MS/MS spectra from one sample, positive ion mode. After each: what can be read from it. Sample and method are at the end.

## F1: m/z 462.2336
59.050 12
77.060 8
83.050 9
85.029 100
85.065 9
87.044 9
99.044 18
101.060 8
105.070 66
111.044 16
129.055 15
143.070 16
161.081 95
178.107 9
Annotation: Likely formula C21H32O10 ([M+NH4]+, ion C21H36NO10+). Likely class: Organooxygen compounds. tR 4.3 min.
Chance of each structure for C21H32O10 [M+NH4]+: COC1C(O)C(C)OC(OC2C(OCCc3ccccc3)OC(CO)C(O)C2O)C1O (in silico) 9%; COC1C(O)C(C)OC(OCC2OC(OCCc3ccccc3)C(O)C(O)C2O)C1O (in silico) 8%; other 83%

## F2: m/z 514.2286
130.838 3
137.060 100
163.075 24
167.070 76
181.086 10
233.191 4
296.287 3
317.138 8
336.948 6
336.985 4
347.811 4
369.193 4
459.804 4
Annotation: Likely formula C24H32O11 ([M+NH4]+, ion C24H36NO11+). tR 4.3 min.

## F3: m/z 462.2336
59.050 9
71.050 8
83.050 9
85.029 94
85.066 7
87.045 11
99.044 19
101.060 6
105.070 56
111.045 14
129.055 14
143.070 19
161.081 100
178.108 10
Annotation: Likely formula C21H32O10 ([M+NH4]+, ion C21H36NO10+). Likely class: Organooxygen compounds. tR 4.3 min.
Chance of each structure for C21H32O10 [M+NH4]+: COC1C(O)C(C)OC(OC2C(OCCc3ccccc3)OC(CO)C(O)C2O)C1O (in silico) 9%; COC1C(O)C(C)OC(OCC2OC(OCCc3ccccc3)C(O)C(O)C2O)C1O (in silico) 8%; other 83%

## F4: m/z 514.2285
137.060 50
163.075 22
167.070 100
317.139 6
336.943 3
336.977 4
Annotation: Likely formula C24H32O11 ([M+NH4]+, ion C24H36NO11+). tR 4.4 min.

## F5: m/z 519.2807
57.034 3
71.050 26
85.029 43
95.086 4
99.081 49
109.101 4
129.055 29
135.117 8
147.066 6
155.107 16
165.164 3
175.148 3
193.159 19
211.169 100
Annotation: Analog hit: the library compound | CC1CCC2(O1)C(C)(C)CC(OC1OC(COC3OCC(O)(CO)C3O)C(O)C(O)C1O)CC2(C)O | [M+H-H2O]+ | delta +14.0157 | +CH2. That gives C25H43O11+. Reads as one more CH2 (methylated form or homolog). The formula is firmer than the structure. tR 4.5 min.

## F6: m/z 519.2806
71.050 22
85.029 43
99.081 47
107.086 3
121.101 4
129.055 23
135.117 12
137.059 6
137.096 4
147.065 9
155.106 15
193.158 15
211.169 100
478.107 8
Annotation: Fragment formulas: 211.169 C13H23O2+, 99.081 C6H11O+, 85.029 C4H5O2+. Likely formula C25H42O11 ([M+H]+, ion C25H43O11+). tR 4.5 min.

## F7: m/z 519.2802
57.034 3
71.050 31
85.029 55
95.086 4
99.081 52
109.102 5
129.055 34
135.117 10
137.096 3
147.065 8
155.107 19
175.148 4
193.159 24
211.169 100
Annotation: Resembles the [M+H-H2O]+ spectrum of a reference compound (CC1CCC2(O1)C(C)(C)CC(OC1OC(COC3OCC(O)(CO)C3O)C(O)C(O)C1O)CC2(C)O, m/z 505.2643); the precursor differs by +CH2. That gives C25H43O11+. Reads as one more CH2 (methylated form or homolog). The link is tentative. tR 4.5 min.

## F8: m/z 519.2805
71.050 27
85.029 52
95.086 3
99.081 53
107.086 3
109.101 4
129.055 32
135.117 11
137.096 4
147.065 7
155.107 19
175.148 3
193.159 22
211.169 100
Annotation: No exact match. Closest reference: a known compound, CC1CCC2(O1)C(C)(C)CC(OC1OC(COC3OCC(O)(CO)C3O)C(O)C(O)C1O)CC2(C)O ([M+H-H2O]+ 505.2643), shifted by +14.0157 (+CH2). Ion formula C25H43O11+. Most simply one more CH2 (methylated form or homolog), position undetermined. The formula is firmer than the structure. tR 4.6 min.

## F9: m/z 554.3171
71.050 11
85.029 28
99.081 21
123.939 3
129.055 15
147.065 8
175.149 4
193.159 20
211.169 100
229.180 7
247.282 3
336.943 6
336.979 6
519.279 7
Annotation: Likely formula C25H44O12 ([M+NH4]+, ion C25H48NO12+). tR 4.6 min.

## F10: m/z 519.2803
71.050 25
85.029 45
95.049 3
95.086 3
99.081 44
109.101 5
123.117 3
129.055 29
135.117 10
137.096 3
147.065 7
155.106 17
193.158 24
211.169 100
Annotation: Peaks explained: 211.169 C13H23O2+, 129.055 C6H9O3+, 99.081 C6H11O+, 85.029 C4H5O2+. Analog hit: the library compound | CC1CCC2(O1)C(C)(C)CC(OC1OC(COC3OCC(O)(CO)C3O)C(O)C(O)C1O)CC2(C)O | [M+H-H2O]+ | delta +14.0157 | +CH2. That gives C25H43O11+. Suggests one more CH2 (methylated form or homolog). The link is tentative. tR 4.6 min.

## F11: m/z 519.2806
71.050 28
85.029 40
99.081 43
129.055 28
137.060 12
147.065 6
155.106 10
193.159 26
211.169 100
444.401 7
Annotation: Peaks explained: 211.169 C13H23O2+, 99.081 C6H11O+. Likely formula C25H42O11 ([M+H]+, ion C25H43O11+). tR 4.6 min.

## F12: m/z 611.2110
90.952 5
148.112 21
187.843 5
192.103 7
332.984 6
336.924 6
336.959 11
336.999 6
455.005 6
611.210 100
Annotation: No annotation. tR 4.6 min.

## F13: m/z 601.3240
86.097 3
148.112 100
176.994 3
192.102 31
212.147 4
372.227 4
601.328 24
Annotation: No confident match or formula. tR 4.6 min.

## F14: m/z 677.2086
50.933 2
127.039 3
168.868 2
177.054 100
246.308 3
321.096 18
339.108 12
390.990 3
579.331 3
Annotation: [M+H-H2O]+ of C32H38O17: helonioside A, COc1cc(C=CC(=O)OCC2OC(CO)(OC3OC(CO)C(O)C(O)C3O)C(OC(=O)C=Cc3ccc(O)c(OC)c3)C2O)ccc1O, or an isomer much like it. Likely class: Cinnamic acids and derivatives. tR 4.7 min.

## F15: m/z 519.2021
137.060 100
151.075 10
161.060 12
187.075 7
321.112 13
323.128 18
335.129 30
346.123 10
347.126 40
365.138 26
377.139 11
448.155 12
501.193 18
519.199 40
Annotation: Main product ions: 347.126 C22H19O4+, 137.060 C8H9O2+. Ion formula C30H31O8+; adduct and structure open. tR 4.7 min.

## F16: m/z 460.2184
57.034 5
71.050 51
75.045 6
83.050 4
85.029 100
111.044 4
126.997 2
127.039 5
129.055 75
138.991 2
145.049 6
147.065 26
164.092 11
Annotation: Likely formula C21H30O10 ([M+NH4]+, ion C21H34NO10+). tR 4.8 min.
Chance of each structure for C21H30O10 [M+NH4]+: Lusitanicoside, C=CCc1ccc(OC2OC(COC3OC(C)C(O)C(O)C3O)C(O)C(O)C2O)cc1 18%; other 82%

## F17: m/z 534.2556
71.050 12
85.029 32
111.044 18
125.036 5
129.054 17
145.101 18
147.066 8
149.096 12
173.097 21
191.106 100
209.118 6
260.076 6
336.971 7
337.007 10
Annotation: Likely formula C24H36O12 ([M+NH4]+, ion C24H40NO12+). tR 4.9 min.

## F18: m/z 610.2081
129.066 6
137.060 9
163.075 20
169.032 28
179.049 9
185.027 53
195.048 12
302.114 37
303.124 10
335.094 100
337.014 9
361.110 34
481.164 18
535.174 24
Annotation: Likely formula C27H35N3O11S ([M+H]+, ion C27H36N3O11S+). Likely class: Carboxylic acids and derivatives. tR 4.9 min.

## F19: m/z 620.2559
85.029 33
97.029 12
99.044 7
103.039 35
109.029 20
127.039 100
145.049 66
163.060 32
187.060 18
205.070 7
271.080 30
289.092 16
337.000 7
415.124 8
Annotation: Likely formula C27H38O15 ([M+NH4]+, ion C27H42NO15+). tR 5.0 min.

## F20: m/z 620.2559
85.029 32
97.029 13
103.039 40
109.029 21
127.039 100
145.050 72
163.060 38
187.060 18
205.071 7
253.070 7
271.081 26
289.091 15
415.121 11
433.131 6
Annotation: Likely formula C27H38O15 ([M+NH4]+, ion C27H42NO15+). tR 5.0 min.

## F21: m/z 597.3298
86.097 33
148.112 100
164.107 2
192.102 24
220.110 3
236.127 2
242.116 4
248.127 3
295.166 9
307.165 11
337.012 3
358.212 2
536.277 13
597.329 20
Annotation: Likely formula C32H44N4O7 ([M+H]+, ion C32H45N4O7+). Likely class: Carboxylic acids and derivatives. tR 5.2 min.

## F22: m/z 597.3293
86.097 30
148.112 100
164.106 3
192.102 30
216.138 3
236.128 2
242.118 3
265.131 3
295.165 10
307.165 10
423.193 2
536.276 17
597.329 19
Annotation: Main product ions: 192.102 C11H14NO2+, 148.112 C10H14N+, 86.097 C5H12N+. Likely formula C32H44N4O7 ([M+H]+, ion C32H45N4O7+). Likely class: Carboxylic acids and derivatives. tR 5.2 min.

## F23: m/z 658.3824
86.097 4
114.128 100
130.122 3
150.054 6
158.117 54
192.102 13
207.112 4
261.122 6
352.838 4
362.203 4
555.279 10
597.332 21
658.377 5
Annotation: Unassigned. tR 5.3 min.

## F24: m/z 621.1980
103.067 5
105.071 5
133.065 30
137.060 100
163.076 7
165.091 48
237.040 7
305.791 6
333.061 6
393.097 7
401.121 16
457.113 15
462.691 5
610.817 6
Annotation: No confident match or formula. tR 5.4 min.

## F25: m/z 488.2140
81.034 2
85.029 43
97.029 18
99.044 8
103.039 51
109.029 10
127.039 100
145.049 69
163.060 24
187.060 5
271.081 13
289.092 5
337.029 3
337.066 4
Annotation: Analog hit: 2-(hydroxymethyl)-6-[[3,4,5-trihydroxy-6-(4-prop-2-enylphenoxy)oxan-2-yl]methoxy]oxane-3,4,5-triol | C=CCc1ccc(OC2OC(COC3OC(CO)C(O)C(O)C3O)C(O)C(O)C2O)cc1 | [M+NH4]+ | delta +12.0000 | +C. Likely C22H30O11, observed as [M+NH4]+. The link is tentative. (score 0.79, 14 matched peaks). tR 5.4 min.

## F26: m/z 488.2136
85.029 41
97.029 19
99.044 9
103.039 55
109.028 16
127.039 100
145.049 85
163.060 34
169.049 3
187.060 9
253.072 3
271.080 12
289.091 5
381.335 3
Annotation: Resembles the [M+NH4]+ spectrum of 2-(hydroxymethyl)-6-[[3,4,5-trihydroxy-6-(4-prop-2-enylphenoxy)oxan-2-yl]methoxy]oxane-3,4,5-triol (C=CCc1ccc(OC2OC(COC3OC(CO)C(O)C(O)C3O)C(O)C(O)C2O)cc1, m/z 476.2126); the precursor differs by +C. Likely C22H30O11, observed as [M+NH4]+. The link is tentative. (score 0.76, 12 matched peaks). tR 5.5 min.

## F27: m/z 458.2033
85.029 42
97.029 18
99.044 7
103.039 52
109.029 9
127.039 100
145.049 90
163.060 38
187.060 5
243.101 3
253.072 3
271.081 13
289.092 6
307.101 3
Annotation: Fragment formulas: 145.049 C6H9O4+, 127.039 C6H7O3+. Ion formula C21H32NO10+; adduct and structure open. tR 5.5 min.

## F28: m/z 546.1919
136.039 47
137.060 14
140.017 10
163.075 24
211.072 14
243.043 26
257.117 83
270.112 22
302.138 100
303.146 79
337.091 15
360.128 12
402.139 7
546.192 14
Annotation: No confident match or formula. tR 5.9 min.

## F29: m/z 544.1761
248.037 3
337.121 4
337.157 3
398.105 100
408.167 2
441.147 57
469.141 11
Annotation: Not annotated. tR 6.1 min.

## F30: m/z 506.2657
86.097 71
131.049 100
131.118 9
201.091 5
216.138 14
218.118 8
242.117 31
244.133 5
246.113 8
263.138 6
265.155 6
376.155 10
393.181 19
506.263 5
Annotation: Likely formula C29H35N3O5 ([M+H]+, ion C29H36N3O5+). Likely class: Carboxylic acids and derivatives. tR 6.4 min.

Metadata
Sample origin: Encephalartos altensteinii
Mass spectrometer: Orbitrap Fusion
Study design: Survey of n-butanol extracts of many plant species and tissues (leaf, stem, flower) collected from a botanical garden, analysed by LC-MS/MS for plant peptides and metabolites. Each species and tissue is mostly a single extract, so the design does not support matched comparisons.
Run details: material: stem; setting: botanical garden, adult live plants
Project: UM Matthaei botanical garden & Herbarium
Tags: Plant peptides
Repository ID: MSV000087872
